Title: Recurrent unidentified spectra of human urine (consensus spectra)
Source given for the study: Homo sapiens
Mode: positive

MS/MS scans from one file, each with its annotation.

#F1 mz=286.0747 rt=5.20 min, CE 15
107.0492 (8) C7H7O+ loss of C5H9NO4S | 122.0273 (66) C3H8NO2S+ loss of C9H8O3 | 123.0443 (100) C7H7O2+ loss of C5H9NO3S | 147.0442 (4) | 154.0688 (2)
162.0221 (27) C5H8NO3S+ loss of C7H8O2 | 165.0548 (75) C9H9O3+ loss of C3H7NO2S | 169.0970 (5) | 183.1131 (29) | 203.0230 (14)
211.1080 (10) | 221.0336 (3) | 245.0083 (17) | 245.0445 (49) | 263.0557 (7)
268.1182 (5) | 280.9055 (14) | 286.0747 (32) C12H16NO5S+ (precursor)
Call: The ion is C12H16NO5S+.

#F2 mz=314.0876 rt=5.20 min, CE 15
138.0553 (100) C7H8NO2+ loss of C6H8O6 | 171.0654 (2) | 255.0867 (2) | 268.0820 (1) | 278.0665 (2)
296.0768 (3) | 308.9011 (3) | 314.0875 (43) C13H16NO8+ (precursor)
Call: Ion C13H16NO8+, likely [M+H]+ of C13H15NO8; structure open.

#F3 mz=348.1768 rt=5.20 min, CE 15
106.0500 (5) C3H8NO3+ | 114.0663 (4) | 120.0656 (11) C4H10NO3+ | 155.0340 (5) C7H7O4+ loss of C7H19N3O3 | 160.0605 (10) C6H10NO4+ loss of C8H16N2O3
172.0763 (4) C11H10NO+ loss of C3H16N2O6 | 172.0964 (6) C8H14NO3+ loss of C6H12N2O4 | 188.1072 (4) | 189.0872 (5) C7H13N2O4+ loss of C7H13NO3 | 201.1236 (100) C9H17N2O3+ loss of C5H9NO4
217.0823 (13) C8H13N2O5+ loss of C6H13NO2 | 229.1184 (66) C10H17N2O4+ loss of C4H9NO3 | 268.0010 (5) | 282.9602 (4) | 286.0455 (4)
330.0359 (10) | 330.1662 (15) C14H24N3O6+ loss of H2O | 348.1770 (4) C14H26N3O7+ (precursor)
Call: Ion C14H26N3O7+, likely [M+H]+ of C14H25N3O7; structure open.

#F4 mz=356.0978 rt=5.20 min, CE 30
70.0652 (2) | 73.0283 (2) | 85.0285 (5) C4H5O2+ | 97.0284 (1) | 100.0216 (1)
113.0232 (2) | 141.0182 (4) | 146.0272 (1) | 162.0548 (4) | 162.0913 (1)
178.2280 (2) | 180.0655 (100) C9H10NO3+ loss of C6H8O6 | 180.1018 (10) C10H14NO2+ loss of C5H4O7 | 190.0498 (2) | 204.0655 (2)
243.0589 (1) | 243.7416 (1) | 253.0103 (2)
Call: The ion is C15H18NO9+. Class: Organooxygen compounds.

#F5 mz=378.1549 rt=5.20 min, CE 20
107.0494 (1) | 202.0475 (8) | 202.0693 (2) | 202.0863 (2) | 202.1228 (100) C13H16NO+ loss of C6H8O6
237.0180 (2) | 255.0299 (1) | 318.0323 (1) | 321.7590 (1) | 336.0424 (3)
337.0028 (1) | 360.0719 (2) | 360.1088 (1) | 372.8437 (1) | 378.1548 (85) C19H24NO7+ (precursor)
Call: The ion is C19H24NO7+.

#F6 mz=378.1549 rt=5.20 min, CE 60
69.0698 (3) | 93.0698 (3) | 106.0654 (4) C7H8N+ | 122.0602 (37) C7H8NO+ | 134.0601 (30) C8H8NO+
136.0757 (17) C8H10NO+ | 146.0601 (23) C9H8NO+ | 147.0679 (6) | 148.0756 (3) | 159.0679 (4)
160.0758 (30) C10H10NO+ | 161.0835 (8) | 173.0833 (3) | 174.0914 (8) C11H12NO+ | 185.0962 (3)
202.0861 (5) C12H12NO2+ loss of C7H12O5 | 202.0980 (3) | 202.1227 (100) C13H16NO+ loss of C6H8O6
Call: The ion is C19H24NO7+.

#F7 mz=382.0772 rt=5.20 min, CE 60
71.0129 (1) | 73.0286 (2) | 85.0286 (3) | 113.0235 (1) | 120.0809 (3)
132.0445 (13) C8H6NO+ | 178.0500 (100) C9H8NO3+ | 178.0861 (1) | 206.0449 (11) C10H8NO4+ loss of C6H8O6 | 206.0815 (3)
Call: The ion is C16H16NO10+.

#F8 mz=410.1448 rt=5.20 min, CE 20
54.9867 (3) | 72.0588 (2) | 74.0600 (8) C3H8NO+ | 78.9532 (2) | 93.0047 (3)
132.1321 (2) | 199.0757 (5) C13H11O2+ | 234.0762 (10) C12H12NO4+ loss of C7H12O5 | 234.1127 (100) C13H16NO3+ loss of C6H8O6 | 234.1337 (5)
257.0605 (3) | 290.0095 (3) | 294.0069 (6) | 306.0059 (5) | 315.1082 (8) C14H19O8+ loss of C5H5NO
369.0201 (5) | 406.2280 (4) | 410.1455 (67) C19H24NO9+ (precursor)
Call: The ion is C19H24NO9+.

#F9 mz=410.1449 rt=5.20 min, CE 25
74.0602 (14) C3H8NO+ | 126.0421 (2) | 139.0756 (3) | 162.0547 (3) | 173.0593 (3)
199.0758 (17) C13H11O2+ | 217.0858 (3) | 234.0753 (5) | 234.1126 (100) C13H16NO3+ loss of C6H8O6 | 234.1493 (4) C14H20NO2+ loss of C5H4O7
251.9954 (2) | 294.0066 (4) | 306.0055 (4) | 315.1082 (2) | 369.0173 (3)
387.0283 (2) | 392.0967 (3) | 410.1454 (19) C19H24NO9+ (precursor)
Call: The ion is C19H24NO9+.

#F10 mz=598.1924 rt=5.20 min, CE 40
178.2254 (2) | 182.0564 (6) C7H8N3O3+ | 210.0877 (63) C9H12N3O3+ | 422.1597 (100) C19H25ClN5O4+ loss of C6H8O6
Call: Ion C25H33ClN5O10+, likely [M+H]+ of C25H32ClN5O10; structure open.
Candidates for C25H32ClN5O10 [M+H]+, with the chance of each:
O=C(O)C1OC(Oc2ccc(N3CCN(CCCn4nc5n(c4=O)C=CC(O)C5O)CC3)cc2Cl)C(O)C(O)C1O (in silico) 10%
other 90%

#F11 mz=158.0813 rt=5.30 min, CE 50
53.0387 (5) C4H5+ loss of C3H7NO3 | 55.0544 (100) C4H7+ loss of C3H5NO3 | 56.9650 (3) | 69.0337 (6) C4H5O+ loss of C3H7NO2 | 75.9356 (8)
78.9972 (4) | 83.0493 (6) C5H7O+ loss of C2H5NO2 | 90.9479 (3) | 93.9461 (12) | 95.0493 (3)
97.0078 (11) | 103.0544 (5) | 111.9567 (4) | 113.0295 (4) | 115.9702 (11)
116.9663 (6) | 130.0653 (4) | 143.0732 (3)
Call: The ion is C7H12NO3+.

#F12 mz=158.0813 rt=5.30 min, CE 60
53.0387 (7) C4H5+ loss of C3H7NO3 | 55.0544 (100) C4H7+ loss of C3H5NO3 | 56.9649 (5) | 69.0337 (6) C4H5O+ loss of C3H7NO2 | 72.9373 (3)
75.9356 (9) | 78.9972 (5) | 90.9479 (4) | 93.9462 (15) | 95.0493 (6) C6H7O+ loss of CH5NO2
97.0078 (12) | 103.0544 (4) | 111.9567 (5) | 113.0295 (4) | 115.0544 (5)
115.9702 (16) | 116.9663 (8) | 143.0731 (4)
Call: The ion is C7H12NO3+.

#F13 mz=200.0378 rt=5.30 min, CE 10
74.0967 (4) | 100.0760 (2) | 114.0664 (1) | 114.9716 (1) | 140.0167 (100) C6H6NOS+ loss of C2H4O2
156.0107 (1) | 158.9692 (3) | 159.0191 (1) | 176.9795 (2) | 182.0273 (31) C8H8NO2S+ loss of H2O
182.0814 (1) | 200.0379 (10) C8H10NO3S+ (precursor)
Call: Ion C8H10NO3S+, likely [M+H]+ of C8H9NO3S; structure open.

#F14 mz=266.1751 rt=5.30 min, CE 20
58.0650 (25) C3H8N+ | 60.0806 (7) C3H10N+ | 81.0697 (5) C6H9+ loss of C9H15NO3 | 85.0283 (79) C4H5O2+ loss of C11H19NO | 88.0390 (4) C3H6NO2+ loss of C12H18O
95.0853 (6) C7H11+ loss of C8H13NO3 | 105.0333 (7) C7H5O+ loss of C8H19NO2 | 130.0497 (11) C5H8NO3+ loss of C10H16 | 203.0226 (16) | 207.0651 (48)
208.0685 (5) | 220.9060 (5) | 221.0331 (18) | 225.0039 (5) | 239.0324 (6)
248.1644 (26) C15H22NO2+ loss of H2O | 249.0545 (4) | 266.1748 (100) C15H24NO3+ (precursor)
Call: The ion is C15H24NO3+.

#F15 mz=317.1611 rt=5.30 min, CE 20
80.0497 (1) | 95.0607 (14) C5H7N2+ | 98.0603 (12) C5H8NO+ | 155.0705 (4) C8H11O3+ loss of C8H10N4 | 174.1029 (31) C10H12N3+ loss of C6H9NO3
176.1185 (19) C10H14N3+ loss of C6H7NO3 | 179.1182 (26) C10H15N2O+ loss of C6H6N2O2 | 200.1186 (2) | 201.1237 (2) | 220.1084 (5) C11H14N3O2+ loss of C5H7NO
228.0327 (2) | 253.1956 (1) | 270.9905 (1) | 271.2060 (5) | 273.1714 (100) C15H21N4O+ loss of CO2
299.2009 (2) | 317.1578 (3) C16H21N4O3+ (precursor)
Call: Formula only (level 4): C16H20N4O3, [M+H]+.

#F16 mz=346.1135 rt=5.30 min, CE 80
55.0542 (11) C4H7+ | 56.9649 (88) | 68.0495 (12) | 70.0652 (18) | 79.0544 (36) C6H7+
80.0495 (13) | 81.0575 (28) | 85.0286 (27) C4H5O2+ | 90.9476 (11) | 95.0127 (15) C5H3O2+
95.0493 (26) C6H7O+ | 96.0810 (36) | 107.0493 (100) C7H7O+ | 116.9661 (11) | 119.0013 (10)
122.0600 (20) | 124.0755 (14) | 178.9790 (19)
Call: The ion is C14H20NO9+.

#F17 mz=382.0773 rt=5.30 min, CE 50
71.0127 (1) | 73.0286 (2) | 85.0286 (3) | 113.0235 (2) | 120.0810 (5) C8H10N+
132.0445 (3) | 138.0550 (1) | 170.0604 (2) | 178.0500 (100) C9H8NO3+ | 178.0860 (1)
188.0710 (2) | 206.0449 (45) C10H8NO4+ loss of C6H8O6 | 206.0813 (12) C11H12NO3+ loss of C5H4O7 | 206.1176 (1)
Call: The ion is C16H16NO10+.

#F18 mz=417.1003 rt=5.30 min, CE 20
76.1005 (2) | 78.8855 (2) | 133.0895 (2) | 161.1592 (2) | 199.0220 (5) C6H8NaO6+
217.1187 (4) | 233.0703 (4) | 241.0688 (65) C9H14NaO6+ loss of C6H8O6 | 269.0813 (9) | 284.1477 (2)
301.0359 (2) | 311.0340 (2) | 340.1356 (2) | 366.2293 (2) | 411.1617 (2)
411.8487 (2) | 411.9549 (2) | 417.1012 (100) C15H22NaO12+ (precursor)
Call: Ion C15H22NaO12+, likely [M+Na]+ of C15H22O12; structure open. This ion alone may not settle the call.

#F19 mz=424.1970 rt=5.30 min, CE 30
211.9464 (2) | 214.0604 (1) | 224.9852 (1) | 233.1413 (2) | 248.0912 (2)
248.1279 (3) | 248.1647 (100) C15H22NO2+ loss of C6H8O6 | 248.9548 (1) | 255.9731 (1) | 266.9655 (2)
271.9675 (2) | 277.0892 (1) | 320.9989 (4) | 424.1967 (62) C21H30NO8+ (precursor)
Call: The ion is C21H30NO8+. This ion alone may not settle the call.

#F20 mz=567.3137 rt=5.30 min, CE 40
70.0653 (16) C4H8N+ | 84.0808 (13) C5H10N+ | 98.0601 (9) C5H8NO+ | 116.0710 (8) C5H10NO2+ | 126.0550 (16) C6H8NO2+
129.1023 (35) C6H13N2O+ | 167.1176 (3) | 181.1334 (11) C10H17N2O+ | 195.1125 (18) C10H15N2O2+ | 213.1233 (100) C10H17N2O3+
222.1239 (3) | 225.1236 (7) C11H17N2O3+ | 240.1346 (4) | 254.1501 (4) | 295.1768 (3)
310.1757 (37) | 337.1866 (19) | 355.1983 (4) C16H27N4O5+
Call: Ion C26H43N6O8+, likely [M+H]+ of C26H42N6O8; structure open.
Candidates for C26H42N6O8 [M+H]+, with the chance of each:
NCCCCC(NC(=O)C(N)CCC(=O)O)C(=O)N1CCCC1C(=O)N1CCCC1C(=O)N1CCCC1C(=O)O (in silico) 11%
other 89%

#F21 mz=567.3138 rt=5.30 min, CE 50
70.0652 (65) C4H8N+ | 84.0810 (48) C5H10N+ | 98.0602 (19) C5H8NO+ | 116.0707 (21) C5H10NO2+ | 126.0550 (14) C6H8NO2+
129.1023 (43) C6H13N2O+ | 167.1179 (5) C9H15N2O+ | 179.1180 (3) | 181.1334 (8) C10H17N2O+ | 195.1128 (6) C10H15N2O2+
213.1234 (100) C10H17N2O3+ | 222.1239 (4) | 225.1238 (9) C11H17N2O3+ | 233.1933 (1) | 310.1768 (2)
337.1868 (8) | 380.3828 (1)
Call: Ion C26H43N6O8+, likely [M+H]+ of C26H42N6O8; structure open.
Candidates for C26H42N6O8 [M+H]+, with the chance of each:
NCCCCC(NC(=O)C(N)CCC(=O)O)C(=O)N1CCCC1C(=O)N1CCCC1C(=O)N1CCCC1C(=O)O (in silico) 11%
other 89%

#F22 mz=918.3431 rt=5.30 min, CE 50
178.2278 (1) | 226.0687 (3) | 244.0792 (27) C8H15NNaO6+ | 261.0947 (26) C9H18NaO7+ | 277.0894 (64) C9H18NaO8+
388.1214 (39) C14H23NNaO10+ | 407.1525 (5) C15H28NaO11+ | 423.1473 (35) C15H28NaO12+ | 480.1688 (100) C17H31NNaO13+ | 626.2275 (9) C23H41NNaO17+
Call: The ion is C35H61NNaO25+. Class: Organooxygen compounds.

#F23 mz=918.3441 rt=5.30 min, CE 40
57.0873 (6) | 77.0974 (7) | 82.9260 (6) | 84.0107 (6) | 244.0792 (24) C8H15NNaO6+
261.0946 (50) C9H18NaO7+ | 277.0889 (16) | 279.3439 (6) | 388.1218 (48) C14H23NNaO10+ | 407.1517 (36) C27H21NO3+•
423.1475 (24) C15H28NaO12+ | 469.1691 (5) C20H30NaO11+ | 480.1685 (100) C17H31NNaO13+ | 500.2060 (6) | 534.1792 (9) C20H33NNaO14+
569.2064 (8) C21H38NaO16+ | 626.2260 (49) C23H41NNaO17+ | 629.3024 (6) C27H49O16+
Call: The ion is C35H61NNaO25+. Class: Organooxygen compounds.

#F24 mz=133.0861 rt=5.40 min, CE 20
56.9650 (5) | 69.0336 (2) | 72.9373 (11) | 88.0217 (2) | 89.0599 (100) C4H9O2+ loss of C2H4O
89.9639 (6) | 90.9479 (16) | 91.0545 (3) | 91.9644 (4) | 98.0603 (4)
105.0701 (12) | 107.0705 (2) | 108.9585 (5) | 112.0416 (2) | 116.0021 (2)
121.0468 (2) | 126.0916 (8) | 130.0521 (30)
Call: The ion is C6H13O3+. Possibly formed in the source.

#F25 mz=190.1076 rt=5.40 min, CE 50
55.0180 (30) C3H3O+ loss of C5H13NO3 | 55.0544 (19) C4H7+ loss of C4H9NO4 | 55.9345 (13) | 56.9649 (49) | 67.0542 (6) C5H7+ loss of C3H9NO4
69.0701 (100) C5H9+ loss of C3H7NO4 | 72.9373 (7) | 73.0649 (11) C4H9O+ loss of C4H7NO3 | 76.0395 (24) C2H6NO2+ loss of C6H10O2 | 90.9478 (10)
112.0395 (9) C5H6NO2+ loss of C3H10O2 | 115.9700 (7) | 116.0494 (7) | 130.0650 (7) | 138.9841 (8)
166.9792 (7) | 167.0016 (14) | 185.0122 (12)
Call: The ion is C8H16NO4+. Class: Carboxylic acids and derivatives.

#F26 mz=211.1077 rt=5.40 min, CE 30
70.0653 (62) C4H8N+ loss of C6H7NO3 | 86.0602 (27) C4H8NO+ loss of C6H7NO2 | 94.0653 (9) C6H8N+ loss of C4H7NO3 | 98.0602 (14) C5H8NO+ loss of C5H7NO2 | 108.0445 (4) C6H6NO+ loss of C4H9NO2
114.0551 (27) C5H8NO2+ loss of C5H7NO | 131.0002 (7) | 134.0966 (11) C9H12N+ loss of CH3NO3 | 137.0710 (11) C7H9N2O+ loss of C3H6O2 | 150.9356 (23)
159.9875 (4) | 166.0862 (8) C9H12NO2+ loss of CH3NO | 168.9462 (22) | 188.0594 (3) | 190.9339 (4)
194.0813 (13) C10H12NO3+ loss of NH3 | 200.9182 (6) | 211.1077 (100) C10H15N2O3+ (precursor)
Call: The ion is C10H15N2O3+.

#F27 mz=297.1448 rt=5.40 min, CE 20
84.0810 (1) C5H10N+ | 100.0760 (1) C5H10NO+ loss of C9H11NO4 | 121.0286 (1) C7H5O2+ loss of C7H16N2O3 | 126.0552 (2) C6H8NO2+ loss of C8H13NO3 | 126.0916 (1) C7H12NO+ loss of C7H9NO4
130.0865 (2) C6H12NO2+ loss of C8H9NO3 | 169.1339 (2) C9H17N2O+ loss of C5H4O4 | 172.0970 (1) C8H14NO3+ loss of C6H7NO2 | 209.1290 (1) C11H17N2O2+ loss of C3H4O3 | 253.1550 (1) C13H21N2O3+ loss of CO2
255.1343 (2) C12H19N2O4+ loss of C2H2O | 279.1343 (1) C14H19N2O4+ loss of H2O | 297.1449 (100) C14H21N2O5+ (precursor)
Call: Ion C14H21N2O5+, likely [M+H]+ of C14H20N2O5; structure open.

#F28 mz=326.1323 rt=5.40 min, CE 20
89.0593 (1) C4H9O2+ | 133.0856 (1) C6H13O3+ loss of C6H8N3NaO3 | 169.0580 (1) | 211.1051 (18) C8H16N2NaO3+ loss of C4H5NO3 | 212.1086 (1)
213.0480 (25) C6H10N2NaO5+ loss of C6H11NO | 214.0517 (1) | 229.0134 (1) | 229.0382 (2) | 247.0490 (1)
253.1159 (2) C10H18N2NaO4+ loss of C2H3NO2 | 257.0810 (1) | 264.0192 (4) | 281.1108 (5) C11H18N2NaO5+ loss of CH3NO | 285.0757 (1)
303.0863 (2) | 309.1058 (6) C12H18N2NaO6+ loss of NH3 | 326.1323 (100) C12H21N3NaO6+ (precursor)
Call: Ion C12H21N3NaO6+, likely [M+Na]+ of C12H21N3O6; structure open.

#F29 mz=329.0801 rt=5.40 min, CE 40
56.0497 (2) | 84.0446 (11) C4H6NO+ | 88.0395 (12) C3H6NO2+ | 96.0446 (3) | 112.0217 (2)
130.0499 (13) C5H8NO3+ loss of C8H9NO3S | 140.0164 (100) C6H6NOS+ loss of C7H11NO5 | 181.0430 (1) | 182.0270 (2)
Call: Ion C13H17N2O6S+, likely [M+H]+ of C13H16N2O6S; structure open. Class: Carboxylic acids and derivatives.
Candidates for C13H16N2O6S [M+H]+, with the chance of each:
CC(=O)Nc1ccc(O)c(S(=O)CC(NC(C)=O)C(=O)O)c1 (in silico) 14%
other 86%
